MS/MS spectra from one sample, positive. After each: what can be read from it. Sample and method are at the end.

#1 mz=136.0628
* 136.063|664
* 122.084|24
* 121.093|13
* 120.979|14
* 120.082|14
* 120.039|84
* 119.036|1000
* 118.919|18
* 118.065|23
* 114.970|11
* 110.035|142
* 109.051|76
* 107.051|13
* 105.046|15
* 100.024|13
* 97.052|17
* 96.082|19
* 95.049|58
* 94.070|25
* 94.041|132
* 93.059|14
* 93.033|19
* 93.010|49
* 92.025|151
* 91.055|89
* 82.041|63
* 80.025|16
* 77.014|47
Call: Composition C5H6N5+; not identified further. Retention time: 56 s.
Annotated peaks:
  77.014: C4HN2+ (CH5N3 lost)
  82.041: C3H4N3+ (C2H2N2 lost)
  92.025: C4H2N3+ (CH4N2 lost)
  94.041: C4H4N3+ (CH2N2 lost)
  109.051: C4H5N4+ (HCN lost)
  119.036: C5H3N4+ (NH3 lost)
  136.063: C5H6N5+ (precursor)

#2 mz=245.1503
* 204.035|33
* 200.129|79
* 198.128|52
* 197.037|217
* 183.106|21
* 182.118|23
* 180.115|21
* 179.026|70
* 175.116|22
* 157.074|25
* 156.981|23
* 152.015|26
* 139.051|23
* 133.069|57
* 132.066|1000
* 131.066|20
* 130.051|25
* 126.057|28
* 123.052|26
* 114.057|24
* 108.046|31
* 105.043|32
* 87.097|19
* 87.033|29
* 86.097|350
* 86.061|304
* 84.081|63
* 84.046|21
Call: C11H21N2O4+; most likely C11H20N2O4 as [M+H]+. No structure assigned. Retention time: 57 s.
Annotated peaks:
  84.081: C5H10N+
  86.061: C4H8NO+
  86.097: C5H12N+
  132.066: C5H10NO3+
  200.129: C10H18NO3+ (CH3NO lost)
Ranked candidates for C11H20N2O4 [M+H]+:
  CC(C)CC(N)C(=O)N1CC(O)CC1C(=O)O 0.33
  isoleucyl-hydroxyproline, CCC(C)C(N)C(=O)N1CC(O)CC1C(=O)O 0.10
  something else 0.57

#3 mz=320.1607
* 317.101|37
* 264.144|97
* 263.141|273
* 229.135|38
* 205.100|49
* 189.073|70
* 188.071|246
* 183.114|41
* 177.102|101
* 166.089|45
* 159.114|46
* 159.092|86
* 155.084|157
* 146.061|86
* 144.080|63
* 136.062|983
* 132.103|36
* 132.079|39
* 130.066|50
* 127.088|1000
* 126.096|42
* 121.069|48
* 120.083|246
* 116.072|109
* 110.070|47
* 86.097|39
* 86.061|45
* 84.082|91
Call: C16H22N3O4+; most likely C16H21N3O4 as [M+H]+. No structure assigned. Retention time: 146 s.
Annotated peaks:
  84.082: C5H10N+
  86.061: C4H8NO+
  116.072: C5H10NO2+
  127.088: C6H11N2O+
  130.066: C9H8N+
  146.061: C9H8NO+
  159.092: C10H11N2+
  159.114: C7H15N2O2+
  183.114: C9H15N2O2+
  188.071: C11H10NO2+
  263.141: C14H19N2O3+ (C2H3NO lost)
Ranked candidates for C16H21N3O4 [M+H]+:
  Gly-Phe-Pro, NCC(=O)NC(Cc1ccccc1)C(=O)N1CCCC1C(=O)O 0.11
  Gly-Pro-Phe, NCC(=O)N1CCCC1C(=O)NC(Cc1ccccc1)C(=O)O 0.05
  something else 0.84

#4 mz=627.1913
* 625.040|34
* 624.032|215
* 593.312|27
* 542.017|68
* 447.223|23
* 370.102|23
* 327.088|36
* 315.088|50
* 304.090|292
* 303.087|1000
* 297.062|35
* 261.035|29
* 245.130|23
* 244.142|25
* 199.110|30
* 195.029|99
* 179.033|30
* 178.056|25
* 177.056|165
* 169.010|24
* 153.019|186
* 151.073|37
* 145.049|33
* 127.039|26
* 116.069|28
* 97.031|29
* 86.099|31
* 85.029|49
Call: C28H35O16+; most likely C28H34O16 as [M+H]+. No structure assigned. Retention time: 175 s.
Annotated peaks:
  85.029: C4H5O2+
  153.019: C7H5O4+
  177.056: C10H9O3+
  195.029: C9H7O5+
  303.087: C16H15O6+
  315.088: C17H15O6+

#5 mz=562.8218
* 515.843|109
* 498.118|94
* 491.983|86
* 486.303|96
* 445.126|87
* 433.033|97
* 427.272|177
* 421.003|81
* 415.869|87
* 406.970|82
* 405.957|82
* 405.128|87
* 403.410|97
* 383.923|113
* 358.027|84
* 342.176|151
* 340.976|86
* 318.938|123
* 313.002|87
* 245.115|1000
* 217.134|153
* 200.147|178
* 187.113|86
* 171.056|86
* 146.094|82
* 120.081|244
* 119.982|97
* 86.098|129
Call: No annotation. Retention time: 188 s.

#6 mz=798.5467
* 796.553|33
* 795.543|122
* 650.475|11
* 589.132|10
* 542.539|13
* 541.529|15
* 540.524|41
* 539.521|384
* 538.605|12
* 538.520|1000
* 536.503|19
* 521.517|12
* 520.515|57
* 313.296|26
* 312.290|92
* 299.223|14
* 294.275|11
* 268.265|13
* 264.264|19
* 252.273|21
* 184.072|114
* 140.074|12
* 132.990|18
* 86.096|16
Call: C40H81NO12P+; most likely C40H80NO12P as [M+H]+. No structure assigned. Retention time: 384 s.
Annotated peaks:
  312.290: C19H38NO2+
  538.520: C34H68NO3+

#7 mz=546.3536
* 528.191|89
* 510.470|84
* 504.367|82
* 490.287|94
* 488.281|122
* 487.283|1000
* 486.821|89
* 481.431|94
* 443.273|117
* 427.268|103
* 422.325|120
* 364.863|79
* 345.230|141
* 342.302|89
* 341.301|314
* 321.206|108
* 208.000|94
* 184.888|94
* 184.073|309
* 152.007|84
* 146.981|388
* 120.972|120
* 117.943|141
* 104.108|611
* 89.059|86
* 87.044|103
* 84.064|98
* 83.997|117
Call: Lipid LPC 18:0 (C26H54NO7P, [M+Na]+); chains and positions are not fixed. Retention time: 397 s.
Annotated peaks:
  87.044: C4H7O2+
  104.108: C5H14NO+
  208.000: C3H8NNaO6P+
  422.325: C23H45NNaO4+
  487.283: C23H45NaO7P+ (C3H9N lost)

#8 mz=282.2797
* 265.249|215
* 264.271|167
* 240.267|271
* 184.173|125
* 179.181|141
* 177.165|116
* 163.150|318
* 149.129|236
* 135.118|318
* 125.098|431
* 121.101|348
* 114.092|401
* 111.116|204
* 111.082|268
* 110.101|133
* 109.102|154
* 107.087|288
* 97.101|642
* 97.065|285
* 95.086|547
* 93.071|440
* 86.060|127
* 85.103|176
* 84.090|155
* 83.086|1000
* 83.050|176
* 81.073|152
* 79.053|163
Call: Composition C18H36NO+; not identified further. Retention time: 418 s.
Annotated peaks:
  83.050: C5H7O+
  83.086: C6H11+
  86.060: C4H8NO+
  93.071: C7H9+
  95.086: C7H11+
  97.065: C6H9O+
  97.101: C7H13+
  109.102: C8H13+
  111.082: C7H11O+
  114.092: C6H12NO+
  121.101: C9H13+
  125.098: C8H13O+
  135.118: C10H15+
  179.181: C13H23+
  264.271: C18H34N+ (H2O lost)

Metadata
Organism: Bacteroides dorei
MS platform: maXis
Material: bacterial culture
Strain: Bacteroides dorei CL02T12C06
Method: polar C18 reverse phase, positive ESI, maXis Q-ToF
Extract: methanol
Medium: fecal culture medium with bile salts
Time: 72 h anaerobic incubation
Dataset: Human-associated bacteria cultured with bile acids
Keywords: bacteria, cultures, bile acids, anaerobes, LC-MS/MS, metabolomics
